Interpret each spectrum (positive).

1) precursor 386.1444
ion 351.108: 100 "C17H19O8+ loss of H2O + NH3"
ion 369.116: 58
ion 333.097: 58 "C17H17O7+ loss of 2 H2O + NH3"
ion 305.102: 56 "C16H17O6+ loss of CH7NO3"
ion 323.113: 51 "C16H19O7+ loss of CH5NO2"
ion 287.092: 40 "C16H15O5+ loss of CH9NO4"
ion 351.145: 39
ion 333.134: 36
ion 259.097: 36 "C15H15O4+"
ion 368.134: 33 "C17H22NO8+ loss of H2O"
Interpretation: Composition C17H24NO9+; not identified further. Observed at 193 s.

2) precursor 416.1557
ion 381.118: 100 "C18H21O9+ loss of H2O + NH3"
ion 363.108: 87 "C18H19O8+ loss of 2 H2O + NH3"
ion 335.113: 84 "C17H19O7+ loss of CH7NO3"
ion 317.102: 61 "C17H17O6+ loss of CH9NO4"
ion 353.124: 52 "C17H21O8+ loss of CH5NO2"
ion 289.107: 44 "C16H17O5+"
ion 399.126: 39
ion 345.097: 38 "C18H17O7+ loss of H9NO3"
ion 271.097: 34 "C16H15O4+"
ion 273.113: 28 "C16H17O4+"
Interpretation: C18H26NO10+; most likely C18H22O10 as [M+NH4]+. No structure assigned. Observed at 191 s.

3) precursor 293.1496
ion 293.150: 100 "C15H21N2O4+ precursor"
ion 275.139: 59 "C15H19N2O3+ loss of H2O"
ion 233.129: 29 "C13H17N2O2+ loss of C2H4O2"
ion 276.123: 21 "C15H18NO4+ loss of NH3"
ion 258.113: 14 "C15H16NO3+ loss of H2O + NH3"
ion 234.113: 11 "C13H16NO3+ loss of C2H5NO"
ion 162.092: 10 "C10H12NO+"
ion 275.102: 9
ion 138.091: 8 "C8H12NO+"
ion 247.144: 8 "C14H19N2O2+ loss of CH2O2"
Interpretation: Composition C15H21N2O4+; not identified further. Observed at 209 s.
Structure candidates for C15H20N2O4 [M+H]+, most likely first: Bripiodionen, CC(C)C1OC(=C2C(=O)C(CC(N)=O)N=C2O)C=CC1C 11%; Epiderstatin, CC1CC(C)C(O)=NC1=CC(=O)CC1CC(=O)N=C(O)C1 11%; something else 78%

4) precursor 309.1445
ion 309.144: 100 "C15H21N2O5+ precursor"
ion 291.133: 45 "C15H19N2O4+ loss of H2O"
ion 263.141: 16
ion 292.118: 16 "C15H18NO5+ loss of NH3"
ion 291.095: 15
ion 113.035: 13 "C4H5N2O2+"
ion 217.085: 11
ion 246.113: 10 "C14H16NO3+ loss of CH5NO2"
ion 264.124: 10 "C14H18NO4+ loss of CH3NO"
ion 265.154: 10
Interpretation: Composition C15H21N2O5+; not identified further. Observed at 194 s.

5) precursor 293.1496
ion 293.151: 100 "C15H21N2O4+ precursor"
ion 275.139: 21 "C15H19N2O3+ loss of H2O"
ion 275.102: 9
ion 247.147: 5
ion 201.090: 5 "C13H13O2+ loss of C2H8N2O2"
ion 276.087: 4
ion 231.112: 3 "C13H15N2O2+ loss of C2H6O2"
ion 173.096: 3 "C12H13O+"
ion 136.076: 3 "C8H10NO+"
ion 247.107: 3 "C13H15N2O3+ loss of C2H6O"
Interpretation: Composition C15H21N2O4+; not identified further. Observed at 189 s.

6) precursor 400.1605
ion 365.124: 100 "C18H21O8+ loss of H2O + NH3"
ion 319.118: 68 "C17H19O6+ loss of CH7NO3"
ion 347.113: 66 "C18H19O7+ loss of 2 H2O + NH3"
ion 383.136: 61
ion 301.108: 53 "C17H17O5+ loss of CH9NO4"
ion 273.113: 42 "C16H17O4+"
ion 164.143: 41 "C11H18N+"
ion 365.086: 37
ion 382.153: 32
ion 337.130: 31
Interpretation: Composition C18H26NO9+; not identified further. Observed at 194 s.

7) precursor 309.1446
ion 309.145: 100 "C15H21N2O5+ precursor"
ion 291.134: 40 "C15H19N2O4+ loss of H2O"
ion 291.097: 37
ion 292.082: 18
ion 263.138: 14
ion 292.119: 12 "C15H18NO5+ loss of NH3"
ion 246.112: 10 "C14H16NO3+ loss of CH5NO2"
ion 217.085: 9 "C13H13O3+ loss of C2H8N2O2"
ion 273.122: 9
ion 273.084: 9
Interpretation: Composition C15H21N2O5+; not identified further. Observed at 188 s.

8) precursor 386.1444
ion 103.039: 100 "C4H7O3+"
ion 133.086: 52 "C6H13O3+"
ion 341.181: 48
ion 89.060: 47 "C4H9O2+"
ion 87.044: 24 "C4H7O2+"
ion 351.108: 21 "C17H19O8+ loss of H2O + NH3"
ion 161.045: 17 "C6H9O5+"
ion 147.065: 16 "C6H11O4+"
ion 305.102: 15 "C16H17O6+ loss of CH7NO3"
ion 369.116: 15
Interpretation: C17H24NO9+; most likely C17H20O9 as [M+NH4]+. No structure assigned. Observed at 206 s.

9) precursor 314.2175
ion 89.060: 100 "C4H9O2+"
ion 133.086: 67 "C6H13O3+"
ion 297.191: 27 "C13H29O7+ loss of NH3"
ion 177.112: 9
ion 195.123: 9 "C8H19O5+"
ion 147.102: 8 "C7H15O3+"
ion 103.075: 6 "C5H11O2+"
ion 87.044: 5 "C4H7O2+"
ion 239.149: 4 "C10H23O6+ loss of C3H9NO"
ion 191.128: 4
Interpretation: C13H32NO7+; most likely C13H28O7 as [M+NH4]+. No structure assigned. Observed at 209 s.

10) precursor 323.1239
ion 103.039: 100 "C4H7O3+"
ion 323.122: 42 "C15H19N2O6+ precursor"
ion 89.060: 30 "C4H9O2+"
ion 87.044: 27 "C4H7O2+"
ion 305.111: 24
ion 305.148: 15
ion 133.086: 13 "C6H13O3+"
ion 277.115: 12
ion 147.065: 10 "C6H11O4+"
ion 306.097: 8 "C15H16NO6+ loss of NH3"
Interpretation: Composition C15H19N2O6+; not identified further. Observed at 198 s.

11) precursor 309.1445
ion 309.145: 100 "C15H21N2O5+ precursor"
ion 291.134: 53 "C15H19N2O4+ loss of H2O"
ion 291.096: 23
ion 246.113: 21 "C14H16NO3+ loss of CH5NO2"
ion 292.119: 20 "C15H18NO5+ loss of NH3"
ion 263.141: 13
ion 124.076: 11 "C7H10NO+"
ion 217.085: 11 "C13H13O3+ loss of C2H8N2O2"
ion 145.101: 11 "C11H13+"
ion 189.091: 11 "C12H13O2+"
Interpretation: Composition C15H21N2O5+; not identified further. Observed at 202 s.

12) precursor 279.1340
ion 147.092: 100 "C9H11N2+"
ion 279.134: 61 "C14H19N2O4+ precursor"
ion 247.108: 38 "C13H15N2O3+ loss of CH4O"
ion 203.118: 20 "C12H15N2O+ loss of C2H4O3"
ion 219.057: 17
ion 261.123: 17 "C14H17N2O3+ loss of H2O"
ion 262.108: 9 "C14H16NO4+ loss of NH3"
ion 234.113: 9 "C13H16NO3+ loss of CH3NO"
ion 233.132: 8
ion 216.103: 8 "C13H14NO2+ loss of CH5NO2"
Interpretation: C14H19N2O4+; most likely C14H18N2O4 as [M+H]+. No structure assigned. Observed at 200 s.
Structure candidates for C14H18N2O4 [M+H]+, most likely first: alpha-ribazole, Cc1cc2ncn(C3OC(CO)C(O)C3O)c2cc1C 13%; something else 87%

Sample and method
Source given for the study: environmental samples
Acquired on: Q Exactive
Material: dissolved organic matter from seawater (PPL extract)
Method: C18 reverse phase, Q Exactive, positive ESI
Extract: solid phase extraction (PPL), methanol
Study: Lab ETNP 2017 and 2018
Repository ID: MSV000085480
